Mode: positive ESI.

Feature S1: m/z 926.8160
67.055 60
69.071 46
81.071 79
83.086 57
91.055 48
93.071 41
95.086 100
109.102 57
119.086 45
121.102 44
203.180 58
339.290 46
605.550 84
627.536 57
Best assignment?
triacylglycerol; TG 56:5; C59H104O6; [M+NH4]+. Elutes at 3.6 min. Collision energy 30.
Fragment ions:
- 67.055 C5H7+
- 69.071 C5H9+
- 81.071 C6H9+
- 83.086 C6H11+
- 91.055 C7H7+
- 93.071 C7H9+
- 95.086 C7H11+
- 109.102 C8H13+
- 119.086 C9H11+
- 121.102 C9H13+
- 339.290 C21H39O3+
- 627.536 C41H71O4+

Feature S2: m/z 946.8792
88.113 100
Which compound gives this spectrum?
Composition C60H116NO6+; not identified further. Elutes at 3.6 min. Collision energy 30.

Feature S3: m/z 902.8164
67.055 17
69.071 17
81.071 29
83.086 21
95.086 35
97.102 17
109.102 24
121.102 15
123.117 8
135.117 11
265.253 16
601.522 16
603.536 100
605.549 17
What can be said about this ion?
triacylglycerol; TG 54:3; C57H104O6; [M+NH4]+. Sum composition; the individual chains are not resolved. Elutes at 3.7 min. Collision energy 30.
Fragment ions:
- 67.055 C5H7+
- 69.071 C5H9+
- 81.071 C6H9+
- 83.086 C6H11+
- 95.086 C7H11+
- 97.102 C7H13+
- 109.102 C8H13+
- 121.102 C9H13+
- 123.117 C9H15+
- 135.117 C10H15+
- 265.253 C18H33O+
- 601.522 C39H69O4+

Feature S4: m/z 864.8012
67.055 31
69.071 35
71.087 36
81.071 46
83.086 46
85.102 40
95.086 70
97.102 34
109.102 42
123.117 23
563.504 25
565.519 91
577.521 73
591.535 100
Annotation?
triacylglycerol; TG 51:1; C54H102O6; [M+NH4]+. Sum composition; the individual chains are not resolved. Elutes at 3.7 min. Collision energy 30.
Fragment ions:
- 67.055 C5H7+
- 69.071 C5H9+
- 71.087 C5H11+
- 81.071 C6H9+
- 83.086 C6H11+
- 85.102 C6H13+
- 95.086 C7H11+
- 97.102 C7H13+
- 109.102 C8H13+
- 123.117 C9H15+
- 577.521 C37H69O4+

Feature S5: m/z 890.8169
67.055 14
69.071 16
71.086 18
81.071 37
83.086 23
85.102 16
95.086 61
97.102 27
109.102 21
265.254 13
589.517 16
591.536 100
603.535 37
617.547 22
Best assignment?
Lipid: TG 53:2 (C56H104O6, [M+NH4]+). Sum composition; the individual chains are not resolved. Elutes at 3.7 min. Collision energy 30.
Fragment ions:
- 67.055 C5H7+
- 69.071 C5H9+
- 71.086 C5H11+
- 81.071 C6H9+
- 83.086 C6H11+
- 85.102 C6H13+
- 95.086 C7H11+
- 97.102 C7H13+
- 109.102 C8H13+
- 265.254 C18H33O+
- 591.536 C38H71O4+

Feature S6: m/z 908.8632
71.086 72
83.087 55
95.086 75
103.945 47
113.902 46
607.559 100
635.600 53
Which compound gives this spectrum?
Composition C57H114NO6+; not identified further. Class: Glycerolipids. Elutes at 3.7 min. Collision energy 30.
Fragment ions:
- 71.086 C5H11+
- 83.087 C6H11+
- 95.086 C7H11+
- 635.600 C41H79O4+

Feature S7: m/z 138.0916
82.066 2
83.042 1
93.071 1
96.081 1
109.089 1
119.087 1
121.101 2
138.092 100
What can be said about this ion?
Composition C8H12NO+; not identified further. Elutes at 4.0 min. Collision energy 30.
Fragment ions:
- 82.066 C5H8N+ (loss of C3H4O)
- 93.071 C7H9+ (loss of CH3NO)
- 96.081 C6H10N+ (loss of C2H2O)
- 138.092 precursor

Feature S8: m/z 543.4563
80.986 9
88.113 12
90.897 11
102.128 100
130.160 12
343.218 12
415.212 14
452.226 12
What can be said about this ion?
Composition C27H63N2O8+; not identified further. This ion alone may not settle the call. Elutes at 4.1 min. Collision energy 30.
Fragment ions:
- 88.113 C5H14N+
- 102.128 C6H16N+
- 130.160 C8H20N+

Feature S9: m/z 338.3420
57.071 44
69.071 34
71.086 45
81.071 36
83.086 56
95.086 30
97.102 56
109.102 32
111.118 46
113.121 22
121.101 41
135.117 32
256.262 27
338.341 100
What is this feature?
C22H43NO, [M+H]+: FA 22:1 amide or an isomer (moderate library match). Double-bond position and branching are not determined. (fatty acid amide). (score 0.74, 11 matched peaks). Elutes at 4.1 min. Collision energy 30.
Fragment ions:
- 57.071 C4H9+
- 69.071 C5H9+
- 71.086 C5H11+
- 81.071 C6H9+
- 83.086 C6H11+
- 95.086 C7H11+
- 97.102 C7H13+
- 109.102 C8H13+
- 111.118 C8H15+
- 121.101 C9H13+
- 338.341 precursor

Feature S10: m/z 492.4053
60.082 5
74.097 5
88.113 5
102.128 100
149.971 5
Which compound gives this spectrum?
Ion formula probably C30H54NO4+. Elutes at 4.1 min. Collision energy 30.
Fragment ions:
- 60.082 C3H10N+
- 74.097 C4H12N+
- 88.113 C5H14N+
- 102.128 C6H16N+

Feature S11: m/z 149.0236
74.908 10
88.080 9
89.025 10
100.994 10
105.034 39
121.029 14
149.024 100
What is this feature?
Composition C8H5O3+; not identified further. May be an in-source fragment. Elutes at 4.1 min. Collision energy 30.
Fragment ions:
- 105.034 C7H5O+ (loss of CO2)
- 121.029 C7H5O2+ (loss of CO)
- 149.024 precursor

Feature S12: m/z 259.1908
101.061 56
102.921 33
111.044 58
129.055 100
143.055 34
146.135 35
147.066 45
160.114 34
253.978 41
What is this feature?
C14H27O4+; most likely C14H26O4 as [M+H]+. No structure assigned. Class: Fatty Acyls. Elutes at 4.3 min. Collision energy 30.
Fragment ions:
- 101.061 C5H9O2+ (loss of C9H18O2)
- 111.044 C6H7O2+ (loss of C8H20O2)
- 129.055 C6H9O3+ (loss of C8H18O)
- 147.066 C6H11O4+ (loss of C8H16)
Candidates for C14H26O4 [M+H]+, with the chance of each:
- 29% Diisobutyl adipate, CC(C)COC(=O)CCCCC(=O)OCC(C)C
- 7% dibutyladipate, CCCCOC(=O)CCCCC(=O)OCCCC
- 5% Mono(2-ethylhexyl) adipate, CCCCC(CC)COC(=O)CCCCC(=O)O
- 59% none of these

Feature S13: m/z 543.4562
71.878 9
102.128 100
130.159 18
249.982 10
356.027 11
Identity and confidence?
Composition C27H63N2O8+; not identified further. This ion alone may not settle the call. Elutes at 4.5 min. Collision energy 30.
Fragment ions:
- 102.128 C6H16N+
- 130.159 C8H20N+

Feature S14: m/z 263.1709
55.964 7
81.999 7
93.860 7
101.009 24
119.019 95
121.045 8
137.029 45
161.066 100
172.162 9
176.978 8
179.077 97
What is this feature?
No annotation. Elutes at 4.8 min. Collision energy 30.

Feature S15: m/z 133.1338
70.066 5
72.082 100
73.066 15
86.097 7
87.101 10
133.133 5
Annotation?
C6H17N2O+; most likely C6H16N2O as [M+H]+. No structure assigned. Elutes at 4.9 min. Collision energy 30.
Fragment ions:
- 70.066 C4H8N+ (loss of C2H9NO)
- 72.082 C4H10N+ (loss of C2H7NO)
- 73.066 C4H9O+ (loss of C2H8N2)
- 86.097 C5H12N+ (loss of CH5NO)
- 133.133 precursor

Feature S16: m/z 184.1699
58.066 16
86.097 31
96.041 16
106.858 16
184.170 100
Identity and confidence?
Composition C11H22NO+; not identified further. Elutes at 4.9 min. Collision energy 30.
Fragment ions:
- 58.066 C3H8N+ (loss of C8H14O)
- 86.097 C5H12N+ (loss of C6H10O)
- 184.170 precursor
Candidates, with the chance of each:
- 7% 1-cyclobutyl-3-(diethylamino)propan-1-one, CCN(CC)CCC(=O)C1CCC1 as [M+H]+
- 4% 4-(1,1-dimethylpiperidin-1-ium-2-yl)butan-2-one, CC(=O)CCC1CCCC[N+]1(C)C as [M]+
- 89% none of these

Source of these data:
Species: Homo sapiens
Acquired on: Thermo Q Exactive Orbitrap
Material: whole blood
Extract: methanol
Clinical group: healthy control
Method: reversed-phase C18, positive mode
Sample metadata: sample source: Whole blood; disease state: Healthy control
Study: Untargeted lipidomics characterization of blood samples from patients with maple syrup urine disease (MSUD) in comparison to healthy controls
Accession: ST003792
